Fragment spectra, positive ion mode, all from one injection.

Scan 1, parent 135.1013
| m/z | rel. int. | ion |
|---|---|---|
| 59.0493 | 4 | C3H7O+ (loss of C3H8O2) |
| 73.0647 | 100 | C4H9O+ (loss of C2H6O2) |
| 74.0679 | 4 |  |
| 89.0595 | 20 | C4H9O2+ (loss of C2H6O) |
ID: Ion formula C6H15O3+; adduct and structure open. Likely class: Organooxygen compounds. Estimated probability 1.00. It comes off at 1.8 min.

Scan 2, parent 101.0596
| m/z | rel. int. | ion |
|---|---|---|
| 55.0545 | 100 | C4H7+ (loss of CH2O2) |
| 56.9650 | 52 |  |
| 59.0494 | 53 | C3H7O+ (loss of C2H2O) |
| 70.0125 | 23 |  |
| 73.0281 | 19 | C3H5O2+ (loss of C2H4) |
| 74.0964 | 32 |  |
| 83.0490 | 97 | C5H7O+ (loss of H2O) |
| 83.0855 | 22 |  |
| 85.0280 | 23 | C4H5O2+ (loss of CH4) |
| 101.0596 | 47 | precursor |
ID: Ion formula C5H9O2+; adduct and structure open. May be an in-source fragment. Estimated probability 1.00. It comes off at 1.8 min.

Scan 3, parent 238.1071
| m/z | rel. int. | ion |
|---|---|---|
| 149.0594 | 10 | C9H9O2+ (loss of C3H7NO2) |
| 175.0751 | 47 | C11H11O2+ (loss of CH5NO2) |
| 191.0893 | 8 |  |
| 192.0655 | 11 | C10H10NO3+ (loss of C2H6O) |
| 192.1016 | 100 | C11H14NO2+ (loss of CH2O2) |
| 193.1049 | 8 |  |
| 194.1172 | 33 | C11H16NO2+ (loss of CO2) |
| 220.0600 | 11 |  |
| 221.0806 | 8 | C12H13O4+ (loss of NH3) |
| 238.1071 | 81 | precursor |
ID: Ion formula C12H16NO4+; adduct and structure open. Estimated probability 0.99. It comes off at 1.8 min.

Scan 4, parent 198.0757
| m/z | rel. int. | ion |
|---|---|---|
| 69.0698 | 7 | C5H9+ (loss of C4H3NO4) |
| 135.0438 | 24 | C8H7O2+ (loss of CH5NO2) |
| 137.0596 | 19 | C8H9O2+ (loss of CH3NO2) |
| 139.0387 | 47 | C7H7O3+ (loss of C2H5NO) |
| 147.0438 | 10 |  |
| 152.0703 | 100 | C8H10NO2+ (loss of CH2O2) |
| 163.0386 | 9 | C9H7O3+ (loss of H2O + NH3) |
| 179.1539 | 18 |  |
| 181.0492 | 22 | C9H9O4+ (loss of NH3) |
| 198.0758 | 6 | precursor |
ID: Ion C9H12NO4+, likely [M+H]+ of C9H11NO4; structure open. Likely class: Carboxylic acids and derivatives. Estimated probability 0.98. It comes off at 1.8 min.
Chance of each structure for C9H11NO4 [M+H]+: dopa, NC(Cc1ccc(O)c(O)c1)C(=O)O (0.43); other (0.57)

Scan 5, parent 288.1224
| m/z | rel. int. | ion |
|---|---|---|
| 69.0700 | 11 |  |
| 111.1165 | 6 |  |
| 119.0855 | 12 |  |
| 123.0439 | 52 | C7H7O2+ (*Cc1ccc(O)c(O)c1) |
| 143.0489 | 12 | C10H7O+ (loss of C6H11NO3) |
| 161.0595 | 57 | C10H9O2+ (loss of C6H9NO2) |
| 164.0704 | 100 | C9H10NO2+ (*C1NCCc2cc(O)c(O)cc21) |
| 270.0753 | 11 |  |
| 271.0964 | 31 | C16H15O4+ (loss of NH3) |
| 288.1223 | 21 | precursor |
ID: Putatively Tetrahydropapaveroline (C16H17NO4, [M+H]+): Oc1ccc(CC2NCCc3cc(O)c(O)cc32)cc1O. Class: Organoheterocyclic compounds > Isoquinolines and derivatives. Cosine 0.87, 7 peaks. It comes off at 1.8 min.

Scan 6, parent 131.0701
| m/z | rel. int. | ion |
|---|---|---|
| 67.0543 | 11 | C5H7+ (loss of CH2O2 + H2O) |
| 69.0698 | 100 | C5H9+ (loss of CH2O3) |
| 70.0732 | 5 |  |
| 71.0491 | 53 | C4H7O+ (loss of C2H4O2) |
| 72.9369 | 3 |  |
| 89.0596 | 9 | C4H9O2+ (loss of C2H2O) |
| 95.0490 | 3 | C6H7O+ (loss of 2 H2O) |
| 103.0388 | 3 | C4H7O3+ (loss of C2H4) |
| 113.0595 | 57 | C6H9O2+ (loss of H2O) |
| 131.0701 | 18 | precursor |
ID: C6H10O3, seen as [M+H]+. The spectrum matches Mevalolactone, CC1(O)CCOC(=O)C1 (MSI level 2). (Organoheterocyclic compounds / Lactones). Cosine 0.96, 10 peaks. It comes off at 1.9 min.

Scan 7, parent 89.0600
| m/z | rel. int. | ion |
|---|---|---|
| 56.9648 | 12 |  |
| 61.0285 | 100 | C2H5O2+ (loss of C2H4) |
| 70.0649 | 8 |  |
| 72.0442 | 12 |  |
| 72.0806 | 10 |  |
ID: Ion formula C4H9O2+; adduct and structure open. May be an in-source fragment. Estimated probability 0.98. It comes off at 1.9 min.

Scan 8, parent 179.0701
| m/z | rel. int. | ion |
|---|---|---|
| 75.0258 | 31 |  |
| 105.0335 | 28 | C7H5O+ (loss of C3H6O2) |
| 118.0316 | 36 |  |
| 119.0490 | 47 | C8H7O+ (loss of C2H4O2) |
| 119.0853 | 20 |  |
| 147.0439 | 100 | C9H7O2+ (loss of CH4O) |
| 150.0269 | 26 |  |
| 161.0594 | 46 | C10H9O2+ (loss of H2O) |
| 161.0961 | 21 |  |
| 179.0702 | 49 | precursor |
ID: Ion formula C10H11O3+; adduct and structure open. Estimated probability 1.00. It comes off at 2.0 min.

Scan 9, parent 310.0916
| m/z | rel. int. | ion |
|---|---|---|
| 204.0652 | 15 | C11H10NO3+ (loss of C3H6O4) |
| 228.0650 | 10 | C13H10NO3+ (loss of CH6O4) |
| 232.0600 | 35 | C12H10NO4+ (loss of C2H6O3) |
| 246.0762 | 15 | C13H12NO4+ (loss of CH2O2 + H2O) |
| 256.0598 | 9 | C14H10NO4+ (loss of 3 H2O) |
| 264.0860 | 53 | C13H14NO5+ (loss of CH2O2) |
| 274.0707 | 21 | C14H12NO5+ (loss of 2 H2O) |
| 292.0808 | 100 | C14H14NO6+ (loss of H2O) |
| 293.0836 | 11 |  |
| 310.0916 | 38 | precursor |
ID: Ion C14H16NO7+, likely [M+H]+ of C14H15NO7; structure open. Estimated probability 0.94. It comes off at 2.0 min.
Chance of each structure for C14H15NO7 [M+H]+: OC1=NC2C(O)C(O)C(O)C(O)C2c2cc3c(cc21)OCO3 (0.11); OC1=NC2C(CC(O)C(O)C2O)c2cc3c(c(O)c21)OCO3 (0.07); other (0.82)

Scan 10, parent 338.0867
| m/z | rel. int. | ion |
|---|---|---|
| 187.0753 | 16 | C12H11O2+ (loss of C3H5NO6) |
| 242.0446 | 7 | C13H8NO4+ (loss of C2H8O4) |
| 259.0468 | 42 | C13H9NO5+• |
| 274.0705 | 100 | C14H12NO5+ (loss of CH2O2 + H2O) |
| 275.0738 | 9 |  |
| 288.0495 | 25 | C14H10NO6+ (loss of CH6O2) |
| 292.0804 | 9 | C14H14NO6+ (loss of CH2O2) |
| 302.0656 | 7 | C15H12NO6+ (loss of 2 H2O) |
| 320.0753 | 25 | C15H14NO7+ (loss of H2O) |
| 338.0855 | 4 | precursor |
ID: Ion C15H16NO8+, likely [M+H]+ of C15H15NO8; structure open. Estimated probability 0.94. It comes off at 2.0 min.

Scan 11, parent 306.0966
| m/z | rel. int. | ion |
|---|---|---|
| 178.0493 | 24 | C9H8NO3+ (loss of C6H8O3) |
| 206.0441 | 17 | C10H8NO4+ (loss of C5H8O2) |
| 232.0965 | 13 | C13H14NO3+ (loss of C2H2O3) |
| 245.0675 | 40 | C13H11NO4+• |
| 246.0755 | 30 | C13H12NO4+ (loss of C2H4O2) |
| 260.0912 | 98 | C14H14NO4+ (loss of CH2O2) |
| 275.0780 | 17 | C14H13NO5+• |
| 278.1020 | 13 | C14H16NO5+ (loss of CO) |
| 291.0732 | 15 | C14H13NO6+• |
| 306.0963 | 100 | precursor |
ID: Ion formula C15H16NO6+; adduct and structure open. Estimated probability 1.00. It comes off at 2.0 min.

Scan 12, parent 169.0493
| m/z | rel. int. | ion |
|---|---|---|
| 81.0698 | 27 | C6H9+ (loss of C2O4) |
| 93.0697 | 73 |  |
| 107.0854 | 60 |  |
| 123.0438 | 100 | C7H7O2+ (loss of CH2O2) |
| 123.1165 | 36 |  |
| 124.0391 | 48 |  |
| 127.0387 | 92 | C6H7O3+ (loss of C2H2O) |
| 128.9506 | 35 |  |
| 133.1009 | 42 |  |
| 141.0544 | 27 | C7H9O3+ (loss of CO) |
ID: Ion C8H9O4+, likely [M+H]+ of C8H8O4; structure open. Estimated probability 0.97. It comes off at 2.0 min.

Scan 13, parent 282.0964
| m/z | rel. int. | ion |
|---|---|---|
| 137.0461 | 6 |  |
| 150.0268 | 7 |  |
| 151.0292 | 11 |  |
| 162.0546 | 11 | C9H8NO2+ (loss of C4H8O4) |
| 176.0703 | 4 | C10H10NO2+ (loss of C3H6O4) |
| 190.0863 | 22 | C11H12NO2+ (loss of C2H4O4) |
| 208.0599 | 87 | C10H10NO4+ (loss of C3H6O2) |
| 218.0802 | 26 | C12H12NO3+ (loss of CH2O2 + H2O) |
| 222.0756 | 34 | C11H12NO4+ (loss of C2H4O2) |
| 236.0913 | 100 | C12H14NO4+ (loss of CH2O2) |
ID: Ion C13H16NO6+, likely [M+H]+ of C13H15NO6; structure open. Likely class: Carboxylic acids and derivatives. Estimated probability 0.99. It comes off at 2.1 min.

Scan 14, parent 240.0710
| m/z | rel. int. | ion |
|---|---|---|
| 83.0127 | 56 | C4H3O2+ (loss of C3H11NO6) |
| 85.0283 | 49 | C4H5O2+ (loss of C3H9NO6) |
| 89.0596 | 14 | C4H9O2+ (loss of C3H5NO6) |
| 99.0074 | 18 | C4H3O3+ (loss of C3H11NO5) |
| 99.0439 | 44 | C5H7O2+ (loss of C2H7NO6) |
| 111.0076 | 29 | C5H3O3+ (loss of C2H11NO5) |
| 115.0389 | 100 | C5H7O3+ (loss of C2H7NO5) |
| 131.0337 | 15 | C5H7O4+ (loss of C2H7NO4) |
| 143.0338 | 30 | C6H7O4+ (loss of CH7NO4) |
| 159.0286 | 43 | C6H7O5+ (loss of CH7NO3) |
ID: Ion C7H14NO8+, likely [M+NH4]+ of C7H10O8; structure open. Estimated probability 0.99. It comes off at 2.1 min.

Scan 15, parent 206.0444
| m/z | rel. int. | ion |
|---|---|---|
| 160.0392 | 9 | C9H6NO2+ (loss of CH2O2) |
| 178.0496 | 51 | C9H8NO3+ (loss of CO) |
| 179.0531 | 4 |  |
| 188.0341 | 17 | C10H6NO3+ (loss of H2O) |
| 206.0445 | 100 | precursor |
ID: Ion formula C10H8NO4+; adduct and structure open. Likely class: Quinolines and derivatives. Estimated probability 1.00. It comes off at 2.1 min.

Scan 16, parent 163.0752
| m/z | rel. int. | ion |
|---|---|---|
| 73.0646 | 6 |  |
| 85.0283 | 8 | C4H5O2+ (loss of C6H6) |
| 89.0595 | 6 |  |
| 105.0333 | 12 | C7H5O+ (loss of C3H6O) |
| 117.0695 | 9 | C9H9+ (loss of CH2O2) |
| 121.0646 | 6 | C8H9O+ (loss of C2H2O) |
| 127.0750 | 6 |  |
| 145.0645 | 100 | C10H9O+ (loss of H2O) |
| 146.0681 | 10 |  |
| 163.0750 | 13 | precursor |
ID: Ion formula C10H11O2+; adduct and structure open. Estimated probability 1.00. It comes off at 2.1 min.

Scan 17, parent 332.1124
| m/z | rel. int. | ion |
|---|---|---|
| 135.0441 | 5 | C8H7O2+ (loss of C9H11NO4) |
| 137.0595 | 67 | C8H9O2+ (loss of C9H9NO4) |
| 149.0598 | 8 | C9H9O2+ (loss of C8H9NO4) |
| 152.0706 | 5 | C8H10NO2+ (loss of C9H8O4) |
| 162.0547 | 100 | C9H8NO2+ (loss of C8H10O4) |
| 163.0583 | 6 |  |
| 164.0701 | 12 | C9H10NO2+ (loss of C8H8O4) |
| 190.0494 | 20 | C10H8NO3+ (loss of C7H10O3) |
| 208.0598 | 26 | C10H10NO4+ (loss of C7H8O2) |
| 332.1112 | 4 | precursor |
ID: Ion C17H18NO6+, likely [M+H]+ of C17H17NO6; structure open. Estimated probability 0.99. It comes off at 2.1 min.

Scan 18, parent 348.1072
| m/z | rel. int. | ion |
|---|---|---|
| 75.0260 | 27 |  |
| 156.9808 | 12 |  |
| 162.0551 | 28 | C9H8NO2+ (loss of C8H10O5) |
| 206.0448 | 98 | C10H8NO4+ (loss of C7H10O3) |
| 208.0602 | 100 | C10H10NO4+ (loss of C7H8O3) |
| 224.0550 | 16 | C10H10NO5+ (loss of C7H8O2) |
| 284.0909 | 12 | C16H14NO4+ (loss of CH2O2 + H2O) |
| 287.2207 | 17 |  |
| 329.0841 | 17 |  |
| 330.0949 | 14 | C17H16NO6+ (loss of H2O) |
ID: Ion C17H18NO7+, likely [M+H]+ of C17H17NO7; structure open. Estimated probability 0.85. It comes off at 2.2 min.

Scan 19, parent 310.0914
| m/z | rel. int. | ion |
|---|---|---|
| 204.0654 | 13 | C11H10NO3+ (loss of C3H6O4) |
| 232.0603 | 56 | C12H10NO4+ (loss of C2H6O3) |
| 246.0755 | 20 | C13H12NO4+ (loss of CH2O2 + H2O) |
| 252.0500 | 19 | C11H10NO6+ (loss of C3H6O) |
| 256.0605 | 21 | C14H10NO4+ (loss of 3 H2O) |
| 264.0863 | 79 | C13H14NO5+ (loss of CH2O2) |
| 274.0716 | 22 | C14H12NO5+ (loss of 2 H2O) |
| 292.0811 | 100 | C14H14NO6+ (loss of H2O) |
| 293.0835 | 13 |  |
| 310.0914 | 35 | precursor |
ID: Ion C14H16NO7+, likely [M+H]+ of C14H15NO7; structure open. Estimated probability 0.93. It comes off at 2.2 min.
Chance of each structure for C14H15NO7 [M+H]+: OC1=NC2C(O)C(O)C(O)C(O)C2c2cc3c(cc21)OCO3 (0.11); OC1=NC2C(CC(O)C(O)C2O)c2cc3c(c(O)c21)OCO3 (0.07); other (0.82)

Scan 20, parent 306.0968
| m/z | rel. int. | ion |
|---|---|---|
| 200.0704 | 5 | C12H10NO2+ (loss of C3H6O4) |
| 228.0650 | 5 | C13H10NO3+ (loss of C2H6O3) |
| 232.0612 | 4 |  |
| 236.0178 | 5 | C10H6NO6+ (loss of C5H10) |
| 260.0556 | 14 | C13H10NO5+ (loss of C2H6O) |
| 260.0912 | 100 | C14H14NO4+ (loss of CH2O2) |
| 261.0946 | 9 |  |
| 274.0719 | 7 | C14H12NO5+ (loss of CH4O) |
| 306.0963 | 61 | precursor |
ID: Ion formula C15H16NO6+; adduct and structure open. Estimated probability 0.97. It comes off at 2.2 min.

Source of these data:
Listed for the study as a whole: Bacteria, Fungi
Acquired on: Q Exactive Plus
Study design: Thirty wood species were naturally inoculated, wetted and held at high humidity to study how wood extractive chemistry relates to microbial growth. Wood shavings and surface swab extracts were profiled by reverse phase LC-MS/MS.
Material: wood shavings extract
Extract: 50% methanol soak
Method: reverse phase LC-MS/MS, Q Exactive Plus
Dataset: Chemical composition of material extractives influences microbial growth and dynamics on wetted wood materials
Tags: metabolomics, built environment, wood
MassIVE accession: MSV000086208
